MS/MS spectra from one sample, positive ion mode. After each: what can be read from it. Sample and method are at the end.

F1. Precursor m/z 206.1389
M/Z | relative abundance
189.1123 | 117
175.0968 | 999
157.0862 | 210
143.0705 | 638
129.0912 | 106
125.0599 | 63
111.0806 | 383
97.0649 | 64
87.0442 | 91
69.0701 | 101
C9H20NO4+; most likely C9H16O4 as [M+NH4]+. No structure assigned. RT 932 s.
Fragment ions: 69.0701 C5H9+ loss of C4H11NO4; 87.0442 C4H7O2+ loss of C5H13NO2; 97.0649 C6H9O+ loss of C3H11NO3; 111.0806 C7H11O+ loss of C2H9NO3; 125.0599 C7H9O2+ loss of C2H11NO2; 129.0912 C7H13O2+ loss of C2H7NO2; 143.0705 C7H11O3+ loss of C2H9NO; 157.0862 C8H13O3+ loss of CH7NO; 175.0968 C8H15O4+ loss of CH5N; 189.1123 C9H17O4+ loss of NH3
Ranked candidates for C9H16O4 [M+NH4]+: Dimethyl pimelate, COC(=O)CCCCCC(=O)OC: 7%; Azelaic acid, O=C(O)CCCCCCCC(=O)O: 4%; dimethyl 2-butylpropanedioate, CCCCC(C(=O)OC)C(=O)OC: 3%; not listed: 86%

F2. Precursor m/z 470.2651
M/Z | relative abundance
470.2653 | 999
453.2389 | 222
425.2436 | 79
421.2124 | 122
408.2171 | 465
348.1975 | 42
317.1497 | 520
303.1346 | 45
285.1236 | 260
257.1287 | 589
Composition C26H36N3O5+; not identified further. RT 931 s.
Fragment ions: 257.1287 C15H17N2O2+; 285.1236 C16H17N2O3+ loss of C10H19NO2; 303.1346 C16H19N2O4+ loss of C10H17NO; 317.1497 C17H21N2O4+ loss of C9H15NO; 408.2171 C25H30NO4+ loss of CH6N2O; 421.2124 C25H29N2O4+ loss of CH7NO; 425.2436 C25H33N2O4+ loss of CH3NO; 453.2389 C26H33N2O5+ loss of NH3; 470.2653 C26H36N3O5+ precursor

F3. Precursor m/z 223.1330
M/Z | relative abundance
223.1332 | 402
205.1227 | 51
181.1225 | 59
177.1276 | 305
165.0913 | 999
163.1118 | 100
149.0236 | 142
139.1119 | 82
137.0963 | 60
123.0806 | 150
C13H19O3+; most likely C13H18O3 as [M+H]+. No structure assigned. RT 928 s.
Fragment ions: 123.0806 C8H11O+ loss of C5H8O2; 137.0963 C9H13O+ loss of C4H6O2; 139.1119 C9H15O+ loss of C4H4O2; 163.1118 C11H15O+ loss of C2H4O2; 165.0913 C10H13O2+ loss of C3H6O; 177.1276 C12H17O+ loss of CH2O2; 181.1225 C11H17O2+ loss of C2H2O; 205.1227 C13H17O2+ loss of H2O; 223.1332 C13H19O3+ precursor

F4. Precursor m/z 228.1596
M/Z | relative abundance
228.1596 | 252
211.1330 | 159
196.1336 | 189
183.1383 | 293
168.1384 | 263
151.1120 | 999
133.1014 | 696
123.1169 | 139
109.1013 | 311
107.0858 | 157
Composition C12H22NO3+; not identified further. RT 933 s.
Fragment ions: 107.0858 C8H11+ loss of C4H11NO3; 109.1013 C8H13+ loss of C4H9NO3; 123.1169 C9H15+ loss of C3H7NO3; 133.1014 C10H13+ loss of C2H9NO3; 151.1120 C10H15O+ loss of C2H7NO2; 168.1384 C10H18NO+ loss of C2H4O2; 183.1383 C11H19O2+ loss of CH3NO; 196.1336 C11H18NO2+ loss of CH4O; 211.1330 C12H19O3+ loss of NH3; 228.1596 C12H22NO3+ precursor

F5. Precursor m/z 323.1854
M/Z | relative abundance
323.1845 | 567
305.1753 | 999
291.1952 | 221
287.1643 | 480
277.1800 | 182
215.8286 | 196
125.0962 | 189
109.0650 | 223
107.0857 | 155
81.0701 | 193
Composition C18H27O5+; not identified further. RT 925 s.
Fragment ions: 81.0701 C6H9+; 107.0857 C8H11+; 109.0650 C7H9O+; 125.0962 C8H13O+ loss of C10H14O4; 277.1800 C17H25O3+ loss of CH2O2; 287.1643 C18H23O3+ loss of 2 H2O; 305.1753 C18H25O4+ loss of H2O; 323.1845 C18H27O5+ precursor

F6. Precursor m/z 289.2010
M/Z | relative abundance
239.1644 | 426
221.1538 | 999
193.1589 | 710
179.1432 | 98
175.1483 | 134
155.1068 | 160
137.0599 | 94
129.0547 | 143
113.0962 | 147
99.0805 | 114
C15H29O5+; most likely C15H28O5 as [M+H]+. No structure assigned. RT 935 s.
Fragment ions: 99.0805 C6H11O+ loss of C9H18O4; 113.0962 C7H13O+ loss of C8H16O4; 129.0547 C6H9O3+ loss of C9H20O2; 137.0599 C8H9O2+ loss of C7H20O3; 155.1068 C9H15O2+ loss of C6H14O3; 175.1483 C13H19+ loss of C2H10O5; 179.1432 C12H19O+ loss of C3H10O4; 193.1589 C13H21O+ loss of C2H8O4; 221.1538 C14H21O2+ loss of CH8O3; 239.1644 C14H23O3+ loss of CH6O2

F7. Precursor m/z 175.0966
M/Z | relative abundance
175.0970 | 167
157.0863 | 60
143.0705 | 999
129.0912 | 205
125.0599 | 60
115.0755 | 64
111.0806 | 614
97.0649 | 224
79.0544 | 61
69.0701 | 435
Composition C8H15O4+; not identified further. May be an in-source fragment of F1. RT 932 s.
Fragment ions: 69.0701 C5H9+ loss of C3H6O4; 79.0544 C6H7+ loss of C2H8O4; 97.0649 C6H9O+ loss of C2H6O3; 111.0806 C7H11O+ loss of CH2O2 + H2O; 115.0755 C6H11O2+ loss of C2H4O2; 125.0599 C7H9O2+ loss of CH6O2; 129.0912 C7H13O2+ loss of CH2O2; 143.0705 C7H11O3+ loss of CH4O; 157.0863 C8H13O3+ loss of H2O; 175.0970 C8H15O4+ precursor

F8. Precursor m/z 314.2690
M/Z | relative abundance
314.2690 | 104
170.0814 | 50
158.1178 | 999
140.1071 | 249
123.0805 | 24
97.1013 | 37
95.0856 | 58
Composition C18H36NO3+; not identified further. RT 929 s.
Fragment ions: 95.0856 C7H11+; 140.1071 C8H14NO+ loss of C10H22O2; 158.1178 C8H16NO2+ loss of C10H20O; 314.2690 C18H36NO3+ precursor

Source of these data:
Source given for the study: environmental samples
Study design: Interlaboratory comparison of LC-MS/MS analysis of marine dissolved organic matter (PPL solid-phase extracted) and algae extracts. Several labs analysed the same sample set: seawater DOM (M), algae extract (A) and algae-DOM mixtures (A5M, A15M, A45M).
Material: algae extract
Method: laboratory 24
Extract: PPL solid-phase extraction
Title: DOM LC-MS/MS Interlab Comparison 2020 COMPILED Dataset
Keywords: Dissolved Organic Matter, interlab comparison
